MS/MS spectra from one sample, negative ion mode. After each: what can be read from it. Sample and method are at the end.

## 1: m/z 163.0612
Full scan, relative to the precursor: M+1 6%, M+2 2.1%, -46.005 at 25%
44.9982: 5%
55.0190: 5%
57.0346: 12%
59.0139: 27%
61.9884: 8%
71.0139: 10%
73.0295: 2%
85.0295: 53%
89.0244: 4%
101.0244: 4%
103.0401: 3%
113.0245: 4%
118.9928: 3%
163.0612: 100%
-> Main product ions: 85.0295 C4H5O2-, 59.0139 C2H3O2-, 57.0346 C3H5O-. Ion formula C6H11O5-; adduct and structure open. Observed at 3.1 min. CE 77.

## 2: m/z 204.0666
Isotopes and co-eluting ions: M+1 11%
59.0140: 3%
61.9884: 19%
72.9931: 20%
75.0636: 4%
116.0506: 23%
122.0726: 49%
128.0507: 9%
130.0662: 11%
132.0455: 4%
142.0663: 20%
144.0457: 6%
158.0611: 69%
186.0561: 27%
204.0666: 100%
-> Peaks explained: 186.0561 C11H8NO2-, 158.0611 C10H8NO-, 116.0506 C8H6N-, 72.9931 C2HO3-. Ion formula C11H10NO3-; adduct and structure open. Class: Indoles and derivatives. Observed at 3.1 min. CE 77.

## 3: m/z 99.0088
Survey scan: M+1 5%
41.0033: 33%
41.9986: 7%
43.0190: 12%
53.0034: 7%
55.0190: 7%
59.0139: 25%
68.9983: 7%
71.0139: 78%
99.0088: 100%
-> Ion formula C4H3O3-; adduct and structure open. Observed at 3.2 min. CE 77.

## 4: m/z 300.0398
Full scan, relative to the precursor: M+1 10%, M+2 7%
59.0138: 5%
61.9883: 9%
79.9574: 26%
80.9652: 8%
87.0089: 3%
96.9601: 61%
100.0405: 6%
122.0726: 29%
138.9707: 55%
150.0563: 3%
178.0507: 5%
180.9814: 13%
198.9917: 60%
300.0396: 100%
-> Peaks explained: 198.9917 C4H7O7S-, 138.9707 C2H3O5S-, 96.9601 HO4S-. Ion formula C8H14NO9S-; adduct and structure open. Class: Organooxygen compounds. Observed at 3.2 min. CE 77.

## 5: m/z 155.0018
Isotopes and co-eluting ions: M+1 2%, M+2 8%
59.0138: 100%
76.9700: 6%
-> Main product ions: 76.9700 CHO2S-, 59.0138 C2H3O2-. C3H7O5S- fits the precursor and fragments; [M-H]- of C3H8O5S. Structure not assigned. Observed at 3.2 min. CE 77.

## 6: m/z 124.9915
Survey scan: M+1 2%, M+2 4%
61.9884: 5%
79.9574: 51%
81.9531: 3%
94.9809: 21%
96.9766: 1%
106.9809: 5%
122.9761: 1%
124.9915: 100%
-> Peaks explained: 106.9809 C2H3O3S-, 94.9809 CH3O3S-. Ion formula C2H5O4S-; adduct and structure open. Observed at 3.2 min. CE 77.

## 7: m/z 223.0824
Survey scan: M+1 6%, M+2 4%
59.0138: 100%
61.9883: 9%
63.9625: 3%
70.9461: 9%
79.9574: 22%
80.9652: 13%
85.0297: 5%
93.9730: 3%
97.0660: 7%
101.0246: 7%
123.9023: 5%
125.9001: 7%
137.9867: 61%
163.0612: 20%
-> Peaks explained: 163.0612 C6H11O5-, 101.0246 C4H5O3-, 97.0660 C6H9O-, 59.0138 C2H3O2-. Ion formula C8H15O7-; adduct and structure open. Class: Organooxygen compounds. Observed at 3.2 min. CE 77.
Candidates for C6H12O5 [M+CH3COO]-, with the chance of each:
- Rhamnose, CC1OC(O)C(O)C(O)C1O: 0.22
- 1,5-anhydro-glucitol, OCC1OCC(O)C(O)C1O: 0.05
- Desoxy-inosit, OC1CC(O)C(O)C(O)C1O: 0.04
- Rhamnofuranose, CC(O)C1OC(O)C(O)C1O: 0.04
- not listed: 0.65

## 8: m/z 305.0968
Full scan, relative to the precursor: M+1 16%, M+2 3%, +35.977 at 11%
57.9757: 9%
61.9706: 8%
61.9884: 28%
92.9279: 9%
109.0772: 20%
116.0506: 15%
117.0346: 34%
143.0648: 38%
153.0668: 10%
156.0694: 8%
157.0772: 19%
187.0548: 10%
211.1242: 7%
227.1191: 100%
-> Assigned ions: 227.1191 C14H15N2O-, 143.0648 C6H11N2S-. Ion formula C15H17N2O3S-; adduct and structure open. Observed at 3.3 min. CE 77.

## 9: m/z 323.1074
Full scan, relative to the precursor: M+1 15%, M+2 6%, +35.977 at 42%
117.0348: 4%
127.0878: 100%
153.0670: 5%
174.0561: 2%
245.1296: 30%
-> Peaks explained: 245.1296 C14H17N2O2-, 153.0670 C7H9N2O2-, 127.0878 C6H11N2O-. Tentative composition C15H19N2O4S-. Observed at 3.3 min. CE 77.
Candidates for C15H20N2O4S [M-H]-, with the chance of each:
- CC(C)(S)C(NC(=O)CNC(=O)Cc1ccccc1)C(=O)O (in silico): 0.14
- not listed: 0.86

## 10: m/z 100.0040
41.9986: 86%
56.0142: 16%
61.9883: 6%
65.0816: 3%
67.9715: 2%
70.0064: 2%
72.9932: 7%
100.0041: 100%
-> Main product ions: 72.9932 C2HO3-, 56.0142 C2H2NO-, 41.9986 CNO-. Ion formula C3H2NO3-; adduct and structure open. Observed at 3.4 min. CE 77.

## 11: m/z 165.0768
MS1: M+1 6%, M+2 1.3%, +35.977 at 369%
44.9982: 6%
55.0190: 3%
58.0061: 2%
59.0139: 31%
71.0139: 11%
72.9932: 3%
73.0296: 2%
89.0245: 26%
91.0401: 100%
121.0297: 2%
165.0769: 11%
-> Peaks explained: 91.0401 C3H7O3-, 89.0245 C3H5O3-, 59.0139 C2H3O2-. Ion formula C6H13O5-; adduct and structure open. Observed at 3.5 min. CE 77.

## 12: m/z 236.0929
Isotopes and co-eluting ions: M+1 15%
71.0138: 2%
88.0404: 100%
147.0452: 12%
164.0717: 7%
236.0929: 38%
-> Neutral formula C12H15NO4 ([M-H]-); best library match N-lactoyl-phenylalanine, SMILES CC(O)C(O)=NC(Cc1ccccc1)C(=O)O. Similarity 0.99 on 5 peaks. Observed at 3.6 min. CE 77.

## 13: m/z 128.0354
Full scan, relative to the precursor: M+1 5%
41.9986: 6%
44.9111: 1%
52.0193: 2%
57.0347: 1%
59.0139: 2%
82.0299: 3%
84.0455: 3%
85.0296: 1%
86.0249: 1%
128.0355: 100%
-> Fragments: 84.0455 C4H6NO-, 82.0299 C4H4NO-, 41.9986 CNO-. Ion formula C5H6NO3-; adduct and structure open. Observed at 3.6 min. CE 77.

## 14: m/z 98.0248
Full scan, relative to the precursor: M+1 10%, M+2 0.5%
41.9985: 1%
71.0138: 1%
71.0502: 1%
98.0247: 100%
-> Fragment formulas: 71.0138 C3H3O2-, 41.9985 CNO-. Ion formula C4H4NO2-; adduct and structure open. Observed at 3.6 min. CE 77.

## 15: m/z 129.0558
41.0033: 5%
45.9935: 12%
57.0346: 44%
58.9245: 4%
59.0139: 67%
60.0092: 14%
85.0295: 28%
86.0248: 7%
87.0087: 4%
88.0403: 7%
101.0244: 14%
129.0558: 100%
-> Fragments: 85.0295 C4H5O2-, 59.0139 C2H3O2-, 57.0346 C3H5O-. C6H9O3-; most likely C6H10O3 as [M-H]-. No structure assigned. Observed at 3.7 min. CE 77.
Candidates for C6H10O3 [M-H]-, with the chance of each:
- 4-Acetylbutyric acid, CC(=O)CCCC(=O)O: 0.42
- 6-hydroxyhexane-2,4-dione, CC(=O)CC(=O)CCO: 0.06
- 3-Oxobutyl acetate, CC(=O)CCOC(C)=O: 0.04
- not listed: 0.48

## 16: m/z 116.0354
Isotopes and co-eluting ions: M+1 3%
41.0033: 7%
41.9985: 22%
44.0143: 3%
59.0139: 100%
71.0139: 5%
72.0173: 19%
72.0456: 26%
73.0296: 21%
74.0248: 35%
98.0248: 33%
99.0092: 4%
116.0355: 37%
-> Main product ions: 74.0248 C2H4NO2-, 59.0139 C2H3O2-. Ion formula C4H6NO3-; adduct and structure open. Observed at 3.7 min. CE 77.

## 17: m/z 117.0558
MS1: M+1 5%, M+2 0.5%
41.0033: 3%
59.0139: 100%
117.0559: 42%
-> Ion formula C5H9O3-; adduct and structure open. Observed at 3.7 min. CE 77.

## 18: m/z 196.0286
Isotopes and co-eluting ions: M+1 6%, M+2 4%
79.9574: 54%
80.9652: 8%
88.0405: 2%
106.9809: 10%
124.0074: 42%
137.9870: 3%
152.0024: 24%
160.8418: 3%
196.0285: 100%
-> Assigned ions: 152.0024 C3H6NO4S-, 124.0074 C2H6NO3S-, 106.9809 C2H3O3S-. C5H10NO5S-; most likely C5H11NO5S as [M-H]-. No structure assigned. Class: Organic sulfonic acids and derivatives. Observed at 3.7 min. CE 77.
Candidates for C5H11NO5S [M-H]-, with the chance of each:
- 2-(2-hydroxypropanoylamino)ethanesulfonic acid, CC(O)C(=O)NCCS(=O)(=O)O (in silico): 0.23
- not listed: 0.77

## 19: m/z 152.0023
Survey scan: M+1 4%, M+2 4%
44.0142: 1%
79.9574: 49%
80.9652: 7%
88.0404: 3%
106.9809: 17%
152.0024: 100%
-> Peaks explained: 106.9809 C2H3O3S-, 88.0404 C3H6NO2-, 80.9652 HO3S-. Ion formula C3H6NO4S-; adduct and structure open. Class: Organic sulfonic acids and derivatives. Observed at 3.7 min. CE 77.

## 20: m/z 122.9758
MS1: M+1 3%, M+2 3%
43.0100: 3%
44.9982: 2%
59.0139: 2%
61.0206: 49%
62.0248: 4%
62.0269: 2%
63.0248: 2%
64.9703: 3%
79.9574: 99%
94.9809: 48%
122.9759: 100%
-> C2H3O4S-; most likely C2H4O4S as [M-H]-. No structure assigned. Class: Organic sulfonic acids and derivatives. Observed at 3.7 min. CE 77.
Candidates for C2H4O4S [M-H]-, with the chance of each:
- Sulfoacetaldehyde, O=CCS(=O)(=O)O: 0.48
- oxirane-2-sulfonic acid, O=S(=O)(O)C1CO1: 0.04
- not listed: 0.48

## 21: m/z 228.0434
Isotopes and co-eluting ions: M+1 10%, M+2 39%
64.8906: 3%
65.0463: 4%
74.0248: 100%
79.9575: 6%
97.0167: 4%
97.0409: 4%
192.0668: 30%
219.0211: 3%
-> Assigned ions: 192.0668 C10H10NO3-, 74.0248 C2H4NO2-. Phenylacetylglycine, O=C(O)CNC(=O)Cc1ccccc1; C10H11NO3, [M+Cl]-. No standard was run. Class: Carboxylic acids and derivatives. Observed at 3.7 min. CE 77.
Candidates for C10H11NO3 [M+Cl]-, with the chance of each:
- Phenylacetylglycine, O=C(O)CNC(=O)Cc1ccccc1: 0.94
- not listed: 0.06

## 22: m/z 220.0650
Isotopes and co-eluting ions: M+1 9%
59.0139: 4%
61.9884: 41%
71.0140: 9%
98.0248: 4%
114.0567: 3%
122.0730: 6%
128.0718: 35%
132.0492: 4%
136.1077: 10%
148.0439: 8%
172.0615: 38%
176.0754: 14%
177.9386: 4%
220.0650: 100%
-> Fragments: 176.0754 C7H14NO2S-, 172.0615 C7H10NO4-, 148.0439 C5H10NO2S-, 128.0718 C6H10NO2-, 98.0248 C4H4NO2-, 71.0140 C3H3O2-. Ion formula C8H14NO4S-; adduct and structure open. Class: Carboxylic acids and derivatives. Observed at 3.8 min. CE 77.

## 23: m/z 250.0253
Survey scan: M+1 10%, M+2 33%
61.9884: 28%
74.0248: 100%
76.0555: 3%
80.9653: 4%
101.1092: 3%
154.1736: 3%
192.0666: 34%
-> Ion formula C10H10ClNNaO3-; adduct and structure open. This ion alone may not settle the call. Observed at 3.8 min. CE 77.

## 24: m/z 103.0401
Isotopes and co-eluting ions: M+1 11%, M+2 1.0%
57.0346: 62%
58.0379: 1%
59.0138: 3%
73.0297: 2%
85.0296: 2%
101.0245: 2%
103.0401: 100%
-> Ion formula C4H7O3-; adduct and structure open. Observed at 3.8 min. CE 77.

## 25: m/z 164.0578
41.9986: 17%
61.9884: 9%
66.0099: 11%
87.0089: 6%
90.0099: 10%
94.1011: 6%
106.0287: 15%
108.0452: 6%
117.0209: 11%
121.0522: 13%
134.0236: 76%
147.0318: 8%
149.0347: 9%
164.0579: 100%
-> Ion formula C6H6N5O-; adduct and structure open. Class: Imidazopyrimidines. Observed at 3.9 min. CE 77.

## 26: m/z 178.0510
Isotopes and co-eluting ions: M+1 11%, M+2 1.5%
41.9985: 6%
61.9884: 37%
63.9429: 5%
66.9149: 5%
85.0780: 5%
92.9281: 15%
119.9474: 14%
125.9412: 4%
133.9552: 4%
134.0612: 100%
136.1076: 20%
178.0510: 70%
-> Fragments: 134.0612 C8H8NO-, 41.9985 CNO-. Ion formula C9H8NO3-; adduct and structure open. Class: Benzene and substituted derivatives. Observed at 3.9 min. CE 77.

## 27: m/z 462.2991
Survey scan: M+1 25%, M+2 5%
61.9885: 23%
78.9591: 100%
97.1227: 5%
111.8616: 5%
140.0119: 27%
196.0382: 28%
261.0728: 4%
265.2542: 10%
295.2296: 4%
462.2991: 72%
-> Assigned ions: 196.0382 C5H11NO5P-, 78.9591 O3P-. Ion formula C23H45NO6P-; adduct and structure open. Class: Glycerophospholipids. Observed at 3.9 min. CE 77.

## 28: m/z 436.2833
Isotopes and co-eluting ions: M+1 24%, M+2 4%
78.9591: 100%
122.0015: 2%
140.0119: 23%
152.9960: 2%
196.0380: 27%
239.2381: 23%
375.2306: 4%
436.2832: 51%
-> Peaks explained: 196.0380 C5H11NO5P-, 78.9591 O3P-. Ion formula C21H43NO6P-; adduct and structure open. Class: Glycerophospholipids. Observed at 3.9 min. CE 77.

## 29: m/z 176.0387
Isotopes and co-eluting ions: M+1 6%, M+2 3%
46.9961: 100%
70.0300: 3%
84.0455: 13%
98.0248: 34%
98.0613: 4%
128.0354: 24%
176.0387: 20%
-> Main product ions: 98.0248 C4H4NO2-, 46.9961 CH3S-. Neutral formula C6H11NO3S ([M-H]-); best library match N-formyl-l-methionine, SMILES CSCCC(N=CO)C(=O)O. Compound class: Carboxylic acids and derivatives. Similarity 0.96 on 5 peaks. Observed at 3.9 min. CE 77.

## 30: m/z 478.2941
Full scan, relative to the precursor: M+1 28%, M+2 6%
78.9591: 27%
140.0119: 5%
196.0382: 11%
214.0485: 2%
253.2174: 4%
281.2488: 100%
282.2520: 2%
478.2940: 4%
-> Fragment formulas: 281.2488 C18H33O2-, 196.0382 C5H11NO5P-, 78.9591 O3P-. LPE 18:1, C23H46NO7P, [M-H]-; lysophosphatidylethanolamine by its class-specific fragments. Observed at 4.0 min. CE 77.

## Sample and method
Organism or sample type: Mus musculus
Instrument: Thermo orbitrap exploris 240
Preparation in this study: Cells extracted with cold methanol containing D8-Phe, chloroform/water partition, 10-kDa filtration of aqueous phase; HILIC (BEH Amide) Vanquish coupled to Orbitrap Exploris 240, negative mode.
Sample: material: differentiated brown adipocytes; time: 24 h; treatment: 13C-labelled BCAA (Leu, Ile, Val) tracer; genotype: control (empty vector); chromatography: HILIC; ACQUITY UPLC BEH Amide (100 × 2.1mm, 1.7um)
Title: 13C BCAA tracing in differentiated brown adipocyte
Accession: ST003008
